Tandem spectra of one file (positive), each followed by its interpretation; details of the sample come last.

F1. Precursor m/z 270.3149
81.046 1
85.102 13 C6H13+
86.106 1
110.073 1
122.072 1
124.088 1
136.088 1
137.083 1
147.068 1
148.088 1
149.083 1
163.099 1
175.099 1
188.095 2
189.115 1
214.111 1
229.123 2
230.143 1
240.235 1
270.315 100 C18H40N+ (precursor)
Annotation?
Ion formula C18H40N+; adduct and structure open. Class: Organonitrogen compounds. Estimated probability 1.00. tR 397 s.

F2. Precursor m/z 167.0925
83.061 2
97.076 2
109.076 6 C6H9N2+
111.092 3
122.071 3
124.087 11 C6H10N3+
125.082 100 C5H9N4+
126.066 2
126.086 6
126.102 2
150.102 7
167.092 15 C7H11N4O+ (precursor)
Which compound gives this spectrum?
Likely formula C7H10N4O ([M+H]+, ion C7H11N4O+). Estimated probability 0.95. tR 397 s.
Ranked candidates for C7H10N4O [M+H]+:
0.06 CC(=O)Nc1nc(C)nc(C)n1 (in silico)
0.05 CC(=O)Nc1nnc(C)c(C)n1 (in silico)
0.04 N-[6-(methylamino)pyrimidin-4-yl]acetamide, CNc1cc(NC(C)=O)ncn1
0.85 not listed

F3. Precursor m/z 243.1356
81.071 4 C6H9+
95.062 9
109.077 5 C6H9N2+
110.073 12
120.057 11
122.073 9
134.073 13
135.068 9
136.088 9 C7H10N3+
137.083 4 C6H9N4+
161.082 77 C8H9N4+
163.100 10
175.100 10
179.093 19
180.177 10
201.115 5
202.108 100 C10H12N5+
203.114 13
220.119 59
221.123 4
226.180 35
243.136 45 C12H15N6+ (precursor)
What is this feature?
Ion formula C12H15N6+; adduct and structure open. This ion alone may not settle the call. Estimated probability 0.92. tR 397 s.

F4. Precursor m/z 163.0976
80.037 4
81.045 38 C4H5N2+
82.053 28
83.061 13 C4H7N2+
95.061 14 C5H7N2+
97.076 11 C5H9N2+
98.072 5 C4H8N3+
105.034 13
107.061 6 C6H7N2+
110.072 4 C5H8N3+
120.056 5 C6H6N3+
121.064 7
121.076 8 C7H9N2+
122.071 100 C6H8N3+
123.067 7 C5H7N4+
123.079 32 C6H9N3+•
123.092 6 C7H11N2+
124.087 11 C6H10N3+
136.087 36 C7H10N3+
140.082 9
148.087 8
163.098 91 C8H11N4+ (precursor)
Identity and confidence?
Ion formula C8H11N4+; adduct and structure open. Estimated probability 1.00. tR 398 s.

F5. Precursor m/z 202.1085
79.030 5 C4H3N2+
81.045 3
83.061 2
93.045 6 C5H5N2+
95.061 3
107.061 3
119.061 3
120.056 17 C6H6N3+
121.064 5
122.072 5 C6H8N3+
124.087 3
134.071 7 C7H8N3+
135.066 4 C6H7N4+
136.087 4 C7H10N3+
149.082 3
161.082 100 C8H9N4+
162.089 9
163.098 5 C8H11N4+
175.098 4
179.093 10
202.108 24 C10H12N5+ (precursor)
Annotation?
Ion formula C10H12N5+; adduct and structure open. Estimated probability 0.99. tR 398 s.

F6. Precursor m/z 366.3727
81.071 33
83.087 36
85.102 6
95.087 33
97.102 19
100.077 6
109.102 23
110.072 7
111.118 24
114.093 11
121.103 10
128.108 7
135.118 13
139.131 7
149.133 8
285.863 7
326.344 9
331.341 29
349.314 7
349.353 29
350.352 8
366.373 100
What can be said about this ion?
Unknown. tR 399 s.

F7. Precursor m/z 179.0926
81.045 6 C4H5N2+
95.061 25 C5H7N2+
96.056 9 C4H6N3+
97.076 12 C5H9N2+
109.076 6 C6H9N2+
110.072 15 C5H8N3+
111.092 7 C6H11N2+
112.087 11 C5H10N3+
120.056 7 C6H6N3+
122.071 10 C6H8N3+
136.087 17 C7H10N3+
137.082 100 C6H9N4+
137.106 7
138.066 5 C6H8N3O+
138.087 6
138.102 19
139.061 7 C5H7N4O+
139.098 9
161.082 6 C8H9N4+
162.103 8
163.097 5
179.093 22 C8H11N4O+ (precursor)
Which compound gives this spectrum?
Ion formula C8H11N4O+; adduct and structure open. Estimated probability 0.96. tR 399 s.

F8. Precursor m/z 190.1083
80.050 13 C5H6N+
81.045 5 C4H5N2+
83.061 5 C4H7N2+
95.061 5 C5H7N2+
107.061 18 C6H7N2+
108.056 14 C5H6N3+
109.076 9 C6H9N2+
110.072 16 C5H8N3+
111.079 7
112.087 4 C5H10N3+
122.072 10 C6H8N3+
124.087 13 C6H10N3+
134.071 5 C7H8N3+
148.087 25 C8H10N3+
149.082 100 C7H9N4+
150.089 10
150.102 10 C8H12N3+
151.097 8 C7H11N4+
163.097 9 C8H11N4+
173.082 11 C9H9N4+
175.098 6
190.109 32 C9H12N5+ (precursor)
Best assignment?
Ion formula C9H12N5+; adduct and structure open. Estimated probability 0.97. tR 399 s.

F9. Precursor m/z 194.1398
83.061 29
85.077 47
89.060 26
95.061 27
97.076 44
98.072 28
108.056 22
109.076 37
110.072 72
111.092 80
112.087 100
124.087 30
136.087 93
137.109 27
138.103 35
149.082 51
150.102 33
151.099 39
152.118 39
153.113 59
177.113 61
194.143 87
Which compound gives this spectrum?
Unknown. tR 400 s.

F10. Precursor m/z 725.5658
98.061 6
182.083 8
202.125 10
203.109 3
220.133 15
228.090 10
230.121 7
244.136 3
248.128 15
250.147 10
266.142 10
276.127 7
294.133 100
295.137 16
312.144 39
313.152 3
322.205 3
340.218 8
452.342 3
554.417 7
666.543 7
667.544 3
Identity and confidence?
No annotation. tR 400 s.

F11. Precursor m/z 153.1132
83.061 6 C4H7N2+
85.077 11 C4H9N2+
94.066 3
95.061 20 C5H7N2+
96.081 4
97.076 9 C5H9N2+
109.076 13 C6H9N2+
110.072 25 C5H8N3+
111.080 27
111.092 43 C6H11N2+
112.087 100 C5H10N3+
113.071 4
113.089 5
113.107 4
114.103 6 C5H12N3+
126.103 4
127.050 3
135.092 3
136.087 33 C7H10N3+
137.107 7
138.102 4
153.113 52 C7H13N4+ (precursor)
What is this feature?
Ion formula C7H13N4+; adduct and structure open. Estimated probability 1.00. tR 401 s.

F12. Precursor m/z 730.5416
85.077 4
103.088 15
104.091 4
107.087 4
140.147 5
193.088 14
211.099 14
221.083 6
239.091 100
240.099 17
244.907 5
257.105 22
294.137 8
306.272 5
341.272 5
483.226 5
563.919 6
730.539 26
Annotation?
No confident match or formula. tR 401 s.

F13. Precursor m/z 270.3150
85.102 12 C6H13+
97.077 1
97.102 1 C7H13+
110.073 1
122.072 1
124.088 1
136.088 1
147.068 1
149.083 1
161.083 1
187.100 1
188.094 1
189.114 1
190.110 1
229.123 2
230.123 1
230.143 1
231.137 1
240.235 1
270.315 100 C18H40N+ (precursor)
Which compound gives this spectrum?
Ion formula C18H40N+; adduct and structure open. Estimated probability 1.00. tR 403 s.

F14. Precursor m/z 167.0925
83.061 2
109.076 5 C6H9N2+
110.072 2
111.092 3
122.071 2
124.087 12 C6H10N3+
125.082 100 C5H9N4+
126.066 2
126.086 6
126.102 2
150.102 6
167.092 13 C7H11N4O+ (precursor)
What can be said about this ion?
Likely formula C7H10N4O ([M+H]+, ion C7H11N4O+). Estimated probability 0.95. tR 403 s.
Ranked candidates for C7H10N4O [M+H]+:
0.06 CC(=O)Nc1nc(C)nc(C)n1 (in silico)
0.05 CC(=O)Nc1nnc(C)c(C)n1 (in silico)
0.04 N-[6-(methylamino)pyrimidin-4-yl]acetamide, CNc1cc(NC(C)=O)ncn1
0.85 not listed

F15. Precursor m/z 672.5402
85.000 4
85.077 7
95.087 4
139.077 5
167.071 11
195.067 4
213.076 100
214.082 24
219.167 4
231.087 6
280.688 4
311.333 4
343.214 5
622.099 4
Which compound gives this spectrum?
No annotation. tR 403 s.

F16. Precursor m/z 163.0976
81.045 40 C4H5N2+
82.053 31
83.061 13 C4H7N2+
95.061 15 C5H7N2+
97.076 13 C5H9N2+
98.072 5 C4H8N3+
105.034 12
107.061 6 C6H7N2+
110.072 4
120.056 5 C6H6N3+
121.064 7
121.076 8 C7H9N2+
122.071 100 C6H8N3+
123.067 6 C5H7N4+
123.079 33 C6H9N3+•
123.092 5 C7H11N2+
124.087 10 C6H10N3+
136.087 37 C7H10N3+
140.082 11
146.071 4 C8H8N3+
148.087 6
163.098 92 C8H11N4+ (precursor)
What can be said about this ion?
Ion formula C8H11N4+; adduct and structure open. Estimated probability 1.00. tR 404 s.

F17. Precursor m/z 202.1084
79.030 4 C4H3N2+
81.045 3
93.045 6 C5H5N2+
95.061 3
107.061 3
108.056 2
119.060 3
120.056 19 C6H6N3+
121.064 5
122.072 4 C6H8N3+
124.087 3
134.071 7 C7H8N3+
135.066 4
136.087 4 C7H10N3+
160.087 2
161.082 100 C8H9N4+
162.076 3
162.087 9
163.097 4 C8H11N4+
175.098 5 C9H11N4+
179.092 10
202.108 30 C10H12N5+ (precursor)
What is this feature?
Ion formula C10H12N5+; adduct and structure open. Estimated probability 0.99. tR 404 s.

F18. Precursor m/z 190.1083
80.050 14 C5H6N+
81.045 6 C4H5N2+
83.061 5 C4H7N2+
95.061 6 C5H7N2+
107.061 20 C6H7N2+
108.056 15 C5H6N3+
109.076 11 C6H9N2+
110.072 18 C5H8N3+
111.079 9
122.071 11 C6H8N3+
124.087 14 C6H10N3+
133.076 4 C8H9N2+
134.071 6 C7H8N3+
148.087 25 C8H10N3+
149.082 100 C7H9N4+
150.089 12
150.102 10 C8H12N3+
151.097 8 C7H11N4+
163.097 9 C8H11N4+
173.082 10 C9H9N4+
175.098 6
190.108 30 C9H12N5+ (precursor)
Annotation?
Ion formula C9H12N5+; adduct and structure open. Estimated probability 0.97. tR 405 s.

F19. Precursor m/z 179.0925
81.045 7 C4H5N2+
95.061 27 C5H7N2+
96.056 9 C4H6N3+
97.076 14 C5H9N2+
109.076 5 C6H9N2+
110.072 18 C5H8N3+
111.092 8 C6H11N2+
112.087 15 C5H10N3+
116.972 6
120.056 8 C6H6N3+
122.071 11 C6H8N3+
136.087 21 C7H10N3+
137.082 100 C6H9N4+
137.105 6
138.086 8
138.102 22
139.061 8 C5H7N4O+
139.098 13
161.082 6 C8H9N4+
162.102 9
163.097 7
179.093 23 C8H11N4O+ (precursor)
What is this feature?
Ion formula C8H11N4O+; adduct and structure open. Estimated probability 0.96. tR 406 s.

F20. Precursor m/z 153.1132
83.061 6 C4H7N2+
85.077 12 C4H9N2+
94.065 3
95.061 23 C5H7N2+
96.081 3
97.076 10 C5H9N2+
109.076 14 C6H9N2+
110.072 24 C5H8N3+
111.080 32
111.092 45 C6H11N2+
112.087 100 C5H10N3+
113.071 4
113.091 4
113.107 4
114.103 6 C5H12N3+
126.103 4
127.050 3
135.091 3
136.087 34 C7H10N3+
137.107 7
138.102 5
153.113 55 C7H13N4+ (precursor)
Annotation?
Ion formula C7H13N4+; adduct and structure open. Estimated probability 1.00. tR 407 s.

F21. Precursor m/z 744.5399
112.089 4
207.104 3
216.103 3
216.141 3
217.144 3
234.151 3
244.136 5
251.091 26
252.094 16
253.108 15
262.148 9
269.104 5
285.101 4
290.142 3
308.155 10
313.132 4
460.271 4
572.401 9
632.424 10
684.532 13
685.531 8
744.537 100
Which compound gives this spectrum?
No confident match or formula. tR 408 s.

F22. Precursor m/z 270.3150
81.071 1
85.102 15 C6H13+
95.061 1
109.102 1
122.072 1
124.088 1
136.088 1
147.068 1
149.083 1
163.099 1
175.100 1
176.094 1
188.095 2
190.110 1
228.126 1
229.123 1
230.143 1
240.235 1
270.315 100 C18H40N+ (precursor)
Identity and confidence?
Ion formula C18H40N+; adduct and structure open. Class: Organonitrogen compounds. Estimated probability 1.00. tR 409 s.

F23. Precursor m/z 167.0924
109.076 5 C6H9N2+
111.092 3
122.071 2
124.087 12 C6H10N3+
125.082 100 C5H9N4+
126.066 2
126.086 6
126.102 2
150.102 5
167.092 14 C7H11N4O+ (precursor)
What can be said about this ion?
Ion formula C7H11N4O+; adduct and structure open. Class: Organonitrogen compounds. Estimated probability 0.98. tR 409 s.

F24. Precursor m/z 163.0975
80.037 5
81.045 37 C4H5N2+
82.053 29
83.061 14 C4H7N2+
95.061 15 C5H7N2+
97.076 11 C5H9N2+
98.072 5 C4H8N3+
105.034 10
107.061 5 C6H7N2+
120.056 4 C6H6N3+
121.064 7
121.076 9 C7H9N2+
122.071 100 C6H8N3+
123.067 6 C5H7N4+
123.079 32 C6H9N3+•
123.092 5 C7H11N2+
124.088 11 C6H10N3+
136.087 35 C7H10N3+
140.082 9
146.071 4 C8H8N3+
148.087 7
163.098 88 C8H11N4+ (precursor)
Annotation?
Ion formula C8H11N4+; adduct and structure open. Estimated probability 1.00. tR 410 s.

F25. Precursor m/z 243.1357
97.077 5 C5H9N2+
110.073 9
120.057 13
122.073 9
124.088 5 C6H10N3+
134.072 9 C7H8N3+
135.068 10
136.088 9
137.084 7
161.082 80 C8H9N4+
162.089 9
163.100 8
163.149 5
175.100 9
176.094 4 C8H10N5+
179.093 27
202.109 100 C10H12N5+
203.114 9
220.119 58
221.125 9
226.180 26
243.136 32 C12H15N6+ (precursor)
Identity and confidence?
Ion formula C12H15N6+; adduct and structure open. This ion alone may not settle the call. Estimated probability 0.95. tR 410 s.

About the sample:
Instrument: Q Exactive
Study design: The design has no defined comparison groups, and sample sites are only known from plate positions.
Method: Q Exactive, data-dependent MS/MS
Run type: blank
Data set: Wide MS Course Human Habitat Group 1
